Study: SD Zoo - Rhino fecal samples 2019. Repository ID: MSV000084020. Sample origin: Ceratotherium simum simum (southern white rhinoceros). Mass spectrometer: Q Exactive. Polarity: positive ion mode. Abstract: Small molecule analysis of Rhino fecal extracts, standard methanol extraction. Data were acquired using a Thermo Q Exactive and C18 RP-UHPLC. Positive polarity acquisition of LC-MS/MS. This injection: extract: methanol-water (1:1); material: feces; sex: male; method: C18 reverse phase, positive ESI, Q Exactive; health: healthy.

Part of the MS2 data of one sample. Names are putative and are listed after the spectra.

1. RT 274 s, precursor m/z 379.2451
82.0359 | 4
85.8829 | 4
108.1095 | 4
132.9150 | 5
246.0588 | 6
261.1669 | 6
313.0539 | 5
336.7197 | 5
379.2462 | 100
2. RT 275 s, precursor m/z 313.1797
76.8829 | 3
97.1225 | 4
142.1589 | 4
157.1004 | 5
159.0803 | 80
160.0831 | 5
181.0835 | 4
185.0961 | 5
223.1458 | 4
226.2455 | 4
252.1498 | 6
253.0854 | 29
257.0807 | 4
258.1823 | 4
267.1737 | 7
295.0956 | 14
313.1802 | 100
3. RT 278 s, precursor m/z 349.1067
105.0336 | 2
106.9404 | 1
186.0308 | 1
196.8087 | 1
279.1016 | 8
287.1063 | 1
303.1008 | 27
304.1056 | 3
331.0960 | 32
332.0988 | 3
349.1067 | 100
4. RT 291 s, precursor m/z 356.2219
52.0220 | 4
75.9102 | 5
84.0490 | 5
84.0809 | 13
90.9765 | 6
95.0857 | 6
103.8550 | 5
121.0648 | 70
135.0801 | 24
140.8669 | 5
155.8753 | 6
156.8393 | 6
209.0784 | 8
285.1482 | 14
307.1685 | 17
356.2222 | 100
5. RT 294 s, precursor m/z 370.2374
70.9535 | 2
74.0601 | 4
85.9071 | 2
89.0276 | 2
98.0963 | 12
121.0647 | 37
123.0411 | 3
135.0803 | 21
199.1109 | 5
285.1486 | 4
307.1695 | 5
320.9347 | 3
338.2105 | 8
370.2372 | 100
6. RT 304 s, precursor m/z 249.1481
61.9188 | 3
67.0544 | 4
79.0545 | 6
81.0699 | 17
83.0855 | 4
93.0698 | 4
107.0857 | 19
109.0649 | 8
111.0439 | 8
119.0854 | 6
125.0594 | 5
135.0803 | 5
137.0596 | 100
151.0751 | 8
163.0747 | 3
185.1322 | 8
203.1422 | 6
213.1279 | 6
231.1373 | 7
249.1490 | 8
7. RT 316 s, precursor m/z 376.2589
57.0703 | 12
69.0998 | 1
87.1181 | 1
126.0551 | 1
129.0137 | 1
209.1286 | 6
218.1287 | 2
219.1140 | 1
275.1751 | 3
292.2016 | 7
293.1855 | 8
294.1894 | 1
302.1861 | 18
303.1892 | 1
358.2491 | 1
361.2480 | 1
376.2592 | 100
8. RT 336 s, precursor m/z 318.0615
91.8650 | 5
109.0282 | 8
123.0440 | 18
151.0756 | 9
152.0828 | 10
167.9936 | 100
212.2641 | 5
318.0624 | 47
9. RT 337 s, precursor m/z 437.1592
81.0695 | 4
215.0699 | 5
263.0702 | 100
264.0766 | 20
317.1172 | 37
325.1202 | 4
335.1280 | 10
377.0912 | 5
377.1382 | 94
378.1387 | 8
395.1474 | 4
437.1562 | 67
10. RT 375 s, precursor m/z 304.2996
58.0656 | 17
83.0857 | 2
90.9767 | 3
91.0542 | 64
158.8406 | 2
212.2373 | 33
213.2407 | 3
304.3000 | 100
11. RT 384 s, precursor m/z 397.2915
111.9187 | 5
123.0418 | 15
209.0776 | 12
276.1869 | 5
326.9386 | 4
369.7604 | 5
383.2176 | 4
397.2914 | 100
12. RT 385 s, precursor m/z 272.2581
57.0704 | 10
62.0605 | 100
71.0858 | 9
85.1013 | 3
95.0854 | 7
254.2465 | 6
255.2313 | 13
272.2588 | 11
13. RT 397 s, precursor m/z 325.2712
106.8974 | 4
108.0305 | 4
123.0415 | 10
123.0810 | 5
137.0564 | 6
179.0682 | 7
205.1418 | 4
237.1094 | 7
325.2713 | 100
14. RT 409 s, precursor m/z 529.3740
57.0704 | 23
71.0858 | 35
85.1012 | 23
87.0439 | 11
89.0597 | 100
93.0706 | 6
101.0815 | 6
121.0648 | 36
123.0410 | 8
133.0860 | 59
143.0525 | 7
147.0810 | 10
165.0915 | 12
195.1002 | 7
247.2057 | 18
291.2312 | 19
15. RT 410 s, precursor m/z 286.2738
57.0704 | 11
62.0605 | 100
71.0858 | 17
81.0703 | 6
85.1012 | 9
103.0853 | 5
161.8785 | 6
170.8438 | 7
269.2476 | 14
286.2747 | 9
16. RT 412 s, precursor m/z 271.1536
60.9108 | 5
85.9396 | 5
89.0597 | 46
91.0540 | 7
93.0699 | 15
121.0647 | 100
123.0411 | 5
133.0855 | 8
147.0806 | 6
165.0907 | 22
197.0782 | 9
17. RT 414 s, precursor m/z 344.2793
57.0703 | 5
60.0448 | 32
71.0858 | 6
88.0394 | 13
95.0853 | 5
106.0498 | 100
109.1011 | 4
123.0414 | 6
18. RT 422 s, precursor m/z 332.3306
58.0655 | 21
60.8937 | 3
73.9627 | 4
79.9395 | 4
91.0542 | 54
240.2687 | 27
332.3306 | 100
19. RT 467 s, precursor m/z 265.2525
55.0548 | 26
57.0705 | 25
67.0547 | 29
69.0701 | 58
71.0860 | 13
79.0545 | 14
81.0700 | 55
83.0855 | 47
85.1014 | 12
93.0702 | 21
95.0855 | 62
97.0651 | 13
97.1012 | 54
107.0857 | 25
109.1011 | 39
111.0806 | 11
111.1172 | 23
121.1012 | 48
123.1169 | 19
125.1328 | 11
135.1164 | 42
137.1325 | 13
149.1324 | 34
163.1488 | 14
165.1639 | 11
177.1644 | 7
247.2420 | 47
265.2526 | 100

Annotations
1 (379.2451): Unknown.
2 (313.1797): The ion is C20H25O3+.
Annotated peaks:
157.1004: C12H13+
159.0803: C11H11O+
185.0961: C13H13O+
267.1737: C19H23O+ (loss of CH2O2)
313.1802: C20H25O3+ precursor
3 (349.1067): The ion is C21H17O5+.
Annotated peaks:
105.0336: C7H5O+
279.1016: C18H15O3+ (loss of C3H2O2)
303.1008: C20H15O3+ (loss of CH2O2)
331.0960: C21H15O4+ (loss of H2O)
349.1067: C21H17O5+ precursor
4 (356.2219): The ion is C22H30NO3+.
Annotated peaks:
84.0809: C5H10N+
95.0857: C7H11+
121.0648: C8H9O+
135.0801: C9H11O+
285.1482: C18H21O3+ (loss of C4H9N)
307.1685: C21H23O2+ (loss of CH7NO)
356.2222: C22H30NO3+ precursor
5 (370.2374): Ion C23H32NO3+, likely [M+H]+ of C23H31NO3; structure open.
Annotated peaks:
74.0601: C3H8NO+
98.0963: C6H12N+
121.0647: C8H9O+
135.0803: C9H11O+
199.1109: C14H15O+
285.1486: C18H21O3+ (loss of C5H11N)
307.1695: C21H23O2+ (loss of C2H9NO)
338.2105: C22H28NO2+ (loss of CH4O)
370.2372: C23H32NO3+ precursor
6 (249.1481): The ion is C15H21O3+.
Annotated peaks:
67.0544: C5H7+
79.0545: C6H7+
81.0699: C6H9+
83.0855: C6H11+
107.0857: C8H11+
109.0649: C7H9O+
111.0439: C6H7O2+
119.0854: C9H11+
125.0594: C7H9O2+
135.0803: C9H11O+
137.0596: C8H9O2+
151.0751: C9H11O2+ (loss of C6H10O)
185.1322: C14H17+ (loss of CH2O2 + H2O)
203.1422: C14H19O+ (loss of CH2O2)
213.1279: C15H17O+ (loss of 2 H2O)
231.1373: C15H19O2+ (loss of H2O)
249.1490: C15H21O3+ precursor
7 (376.2589): The ion is C21H34N3O3+.
Annotated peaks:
57.0703: C4H9+
126.0551: C6H8NO2+
209.1286: C11H17N2O2+
218.1287: C12H16N3O+
275.1751: C16H23N2O2+
292.2016: C16H26N3O2+ (loss of C5H8O)
293.1855: C16H25N2O3+ (loss of C5H9N)
302.1861: C17H24N3O2+ (loss of C4H10O)
358.2491: C21H32N3O2+ (loss of H2O)
376.2592: C21H34N3O3+ precursor
8 (318.0615): Ion formula probably C16H16NO2S2+.
Annotated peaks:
109.0282: C6H5O2+
123.0440: C7H7O2+
151.0756: C9H11O2+
167.9936: C7H6NS2+
318.0624: C16H16NO2S2+ precursor
9 (437.1592): No confident match or formula.
10 (304.2996): The ion is C21H38N+.
Annotated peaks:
58.0656: C3H8N+
91.0542: C7H7+
212.2373: C14H30N+ (loss of C7H8)
304.3000: C21H38N+ precursor
11 (397.2915): Not annotated.
12 (272.2581): Neutral formula C16H33NO2 ([M+H]+); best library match Myristoyl Ethanolamide, SMILES CCCCCCCCCCCCCC(=O)NCCO. In shorthand, NAE 14:0. Chain isomers are possible.
Annotated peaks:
57.0704: C4H9+
62.0605: C2H8NO+
71.0858: C5H11+
85.1013: C6H13+
95.0854: C7H11+
272.2588: C16H34NO2+ precursor
13 (325.2712): No annotation.
14 (529.3740): Ion C29H53O8+, likely [M+H]+ of C29H52O8; structure open.
Ranked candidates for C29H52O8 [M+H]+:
CCCCCCCCCc1ccc(OCCOCCOCCOCCOCCOCCOCCO)cc1 (0.43)
CCCCCCC(C)(C)c1ccc(OCCOCCOCCOCCOCCOCCOCCO)cc1 (0.05)
CCCCCCCCCc1ccccc1OCCOCCOCCOCCOCCOCCOCCO (0.03)
something else (0.49)
Annotated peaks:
57.0704: C4H9+
71.0858: C5H11+
85.1012: C6H13+
87.0439: C4H7O2+
93.0706: C7H9+
121.0648: C8H9O+
147.0810: C10H11O+
165.0915: C10H13O2+
247.2057: C17H27O+
291.2312: C19H31O2+
15 (286.2738): [M+H]+, C17H35NO2, CCCCCCCCCCCCCCC(=O)NCCO, Pentadecanoyl Ethanolamide [level 2] Chain, branch and double-bond positions are not determined.
Annotated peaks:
57.0704: C4H9+
62.0605: C2H8NO+
71.0858: C5H11+
81.0703: C6H9+
85.1012: C6H13+
269.2476: C17H33O2+ (loss of NH3)
286.2747: C17H36NO2+ precursor
16 (271.1536): The ion is C14H23O5+. Likely class: Phenol ethers.
Annotated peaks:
89.0597: C4H9O2+
91.0540: C7H7+
93.0699: C7H9+
121.0647: C8H9O+
133.0855: C6H13O3+
147.0806: C10H11O+
165.0907: C10H13O2+
17 (344.2793): Level 2: Ser-C16:0 | C19H37NO4 | [M+H]+ | CCCCCCCCCCCCCCCC(=O)NC(CO)C(=O)O Chain, branch and double-bond positions are not determined.
Annotated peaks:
57.0703: C4H9+
60.0448: C2H6NO+
71.0858: C5H11+
88.0394: C3H6NO2+
95.0853: C7H11+
106.0498: C3H8NO3+
109.1011: C8H13+
18 (332.3306): The ion is C23H42N+.
Annotated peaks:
58.0655: C3H8N+
91.0542: C7H7+
240.2687: C16H34N+ (loss of C7H8)
332.3306: C23H42N+ precursor
19 (265.2525): The ion is C18H33O+.
Annotated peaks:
55.0548: C4H7+
57.0705: C4H9+
67.0547: C5H7+
69.0701: C5H9+
71.0860: C5H11+
79.0545: C6H7+
81.0700: C6H9+
83.0855: C6H11+
85.1014: C6H13+
93.0702: C7H9+
95.0855: C7H11+
97.0651: C6H9O+
97.1012: C7H13+
107.0857: C8H11+
109.1011: C8H13+
111.0806: C7H11O+
111.1172: C8H15+
121.1012: C9H13+
123.1169: C9H15+
125.1328: C9H17+
135.1164: C10H15+
137.1325: C10H17+
149.1324: C11H17+
163.1488: C12H19+
165.1639: C12H21+
177.1644: C13H21+ (loss of C5H12O)
247.2420: C18H31+ (loss of H2O)
265.2526: C18H33O+ precursor
